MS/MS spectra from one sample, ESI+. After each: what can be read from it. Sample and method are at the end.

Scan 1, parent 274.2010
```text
#1 85.023 : 21.7
#2 91.048 : 3.8
#3 121.100 : 3.6 [C9H13+]
#4 128.102 : 3.6
#5 130.092 : 3.6
#6 144.096 : 5.4
#7 145.096 : 4.3
#8 148.116 : 4.0
#9 157.089 : 4.9
#10 158.993 : 4.4
#11 171.090 : 4.1
#12 174.123 : 3.6
#13 175.120 : 8.5
#14 177.121 : 4.4
#15 202.156 : 3.8
#16 203.092 : 5.4
#17 208.169 : 5.4 [C13H22NO+ (loss of CH6O3)]
#18 209.009 : 5.2
#19 213.981 : 4.1
#20 214.112 : 7.6
#21 215.125 : 19.6 [C11H19O4+ (loss of C3H9N)]
#22 216.132 : 4.1
#23 218.079 : 3.6
#24 220.170 : 34.0 [C14H22NO+ (loss of 3 H2O)]
#25 221.158 : 5.2
#26 226.146 : 5.9
#27 226.177 : 22.2 [C13H24NO2+ (loss of CH4O2)]
#28 232.109 : 4.4
#29 238.179 : 86.2 [C14H24NO2+ (loss of 2 H2O)]
#30 239.182 : 10.0
#31 256.190 : 50.8 [C14H26NO3+ (loss of H2O)]
#32 257.173 : 6.3 [C14H25O4+ (loss of NH3)]
#33 257.199 : 8.5
#34 264.281 : 4.1
#35 272.186 : 6.3
#36 274.201 : 100.0 [C14H28NO4+ (precursor)]
```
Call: Likely formula C14H27NO4 ([M+H]+, ion C14H28NO4+). tR 163 s.

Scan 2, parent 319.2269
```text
#1 85.028 : 3.0 [C4H5O2+]
#2 95.083 : 3.3
#3 109.092 : 2.1
#4 111.075 : 1.5
#5 133.100 : 4.9 [C10H13+]
#6 135.111 : 3.9
#7 139.107 : 1.5
#8 141.162 : 1.4 [C10H21+]
#9 147.116 : 1.5 [C11H15+]
#10 163.112 : 2.4 [C11H15O+]
#11 165.124 : 7.9
#12 171.119 : 2.1
#13 173.124 : 1.9
#14 175.133 : 1.5 [C9H19O3+]
#15 177.127 : 2.8 [C12H17O+]
#16 181.118 : 1.8
#17 191.137 : 3.7
#18 196.997 : 2.5
#19 200.962 : 1.7
#20 203.143 : 2.3 [C14H19O+]
#21 206.122 : 1.7
#22 227.181 : 1.5 [C17H23+ (loss of C3H8O3)]
#23 255.208 : 13.0 [C19H27+ (loss of CH2O2 + H2O)]
#24 256.210 : 2.9
#25 259.199 : 2.7
#26 266.122 : 1.8
#27 273.187 : 2.7
#28 273.223 : 25.3 [C19H29O+ (loss of CH2O2)]
#29 274.225 : 5.9
#30 283.205 : 7.0 [C20H27O+ (loss of 2 H2O)]
#31 284.212 : 2.1
#32 301.215 : 15.4 [C20H29O2+ (loss of H2O)]
#33 302.218 : 2.9
#34 303.232 : 1.6
#35 317.263 : 1.5
#36 319.228 : 100.0 [C20H31O3+ (precursor)]
```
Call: Ion formula C20H31O3+; adduct and structure open. tR 214 s.
Possible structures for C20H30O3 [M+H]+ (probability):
- Steviol, C=C1CC23CCC4C(C)(C(=O)O)CCCC4(C)C2CCC1(O)C3 (0.22)
- none of these (0.78)

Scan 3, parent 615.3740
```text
#1 120.086 : 4.7
#2 129.088 : 4.3
#3 145.102 : 4.9 [C11H13+]
#4 156.092 : 3.4
#5 201.173 : 3.8
#6 241.185 : 3.4
#7 253.188 : 5.8
#8 257.189 : 3.5
#9 283.021 : 3.8
#10 303.230 : 4.3 [C20H31O2+]
#11 323.271 : 9.0 [C24H35+]
#12 337.111 : 3.7
#13 349.281 : 3.4
#14 367.302 : 12.7
#15 368.300 : 7.6
#16 369.316 : 3.7
#17 370.165 : 3.4
#18 383.324 : 3.5
#19 385.310 : 100.0 [C26H41O2+]
#20 386.316 : 29.6
#21 401.287 : 3.5
#22 403.320 : 84.9 [C26H43O3+]
#23 404.328 : 37.4
#24 405.325 : 11.6
#25 405.363 : 4.1
#26 421.258 : 3.4
#27 421.334 : 14.3
#28 422.336 : 8.1
#29 433.174 : 4.9
#30 439.335 : 7.9
#31 440.339 : 4.9
#32 543.328 : 6.4 [C32H47O7+ (loss of H8O4)]
#33 561.340 : 8.5 [C32H49O8+ (loss of 3 H2O)]
#34 562.352 : 7.7
#35 566.330 : 4.5
#36 579.357 : 22.9
```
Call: Likely formula C32H54O11 ([M+H]+, ion C32H55O11+). Class: Steroids and steroid derivatives. tR 202 s.

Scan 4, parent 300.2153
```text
#1 85.024 : 9.4
#2 86.008 : 0.9
#3 86.024 : 1.9
#4 93.067 : 0.9
#5 99.040 : 6.5
#6 111.114 : 1.4
#7 116.985 : 1.0
#8 129.062 : 1.5
#9 130.044 : 1.8
#10 133.080 : 1.0
#11 139.112 : 3.3 [C9H15O+]
#12 140.112 : 1.5
#13 144.083 : 1.2
#14 144.097 : 1.4
#15 147.074 : 2.2
#16 157.047 : 1.4
#17 157.120 : 3.5
#18 158.052 : 0.9
#19 162.993 : 0.9
#20 173.969 : 0.9
#21 189.002 : 1.0
#22 203.097 : 1.5
#23 207.145 : 0.9
#24 208.077 : 1.0
#25 211.151 : 1.0
#26 224.150 : 1.1
#27 226.073 : 1.0
#28 239.100 : 1.9
#29 241.144 : 28.9 [C13H21O4+ (loss of C3H9N)]
#30 242.141 : 4.6
#31 269.100 : 1.4
#32 278.999 : 1.2
#33 300.217 : 100.0 [C16H30NO4+ (precursor)]
```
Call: Ion formula C16H30NO4+; adduct and structure open. Class: Fatty Acyls. tR 189 s.

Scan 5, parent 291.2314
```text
#1 89.057 : 6.0
#2 107.082 : 4.5
#3 119.082 : 13.3
#4 130.071 : 5.2
#5 135.110 : 10.1
#6 145.101 : 5.6 [C11H13+]
#7 147.113 : 12.2
#8 154.128 : 6.0
#9 162.142 : 9.7
#10 164.147 : 6.9
#11 171.112 : 4.3
#12 173.136 : 4.9
#13 177.123 : 5.8
#14 178.021 : 4.1
#15 185.116 : 4.3
#16 186.112 : 5.4
#17 190.976 : 5.2
#18 199.147 : 8.6
#19 201.159 : 4.7
#20 202.161 : 4.3
#21 203.033 : 6.0
#22 208.994 : 4.9
#23 214.964 : 4.5
#24 215.177 : 32.6 [C16H23+ (loss of C3H8O2)]
#25 216.179 : 10.7
#26 232.994 : 9.7
#27 255.207 : 100.0 [C19H27+ (loss of 2 H2O)]
#28 256.211 : 25.8
#29 263.095 : 5.8
#30 265.910 : 4.5
#31 271.113 : 4.9
#32 273.121 : 5.2
#33 273.141 : 4.7
#34 273.222 : 22.7 [C19H29O+ (loss of H2O)]
#35 274.220 : 9.4
#36 291.232 : 12.0 [C19H31O2+ (precursor)]
```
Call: Ion formula C19H31O2+; adduct and structure open. Class: Steroids and steroid derivatives. tR 207 s.

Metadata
Species: Homo sapiens
Instrument: maXis
This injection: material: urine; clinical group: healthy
Data set: DrugMetabolism
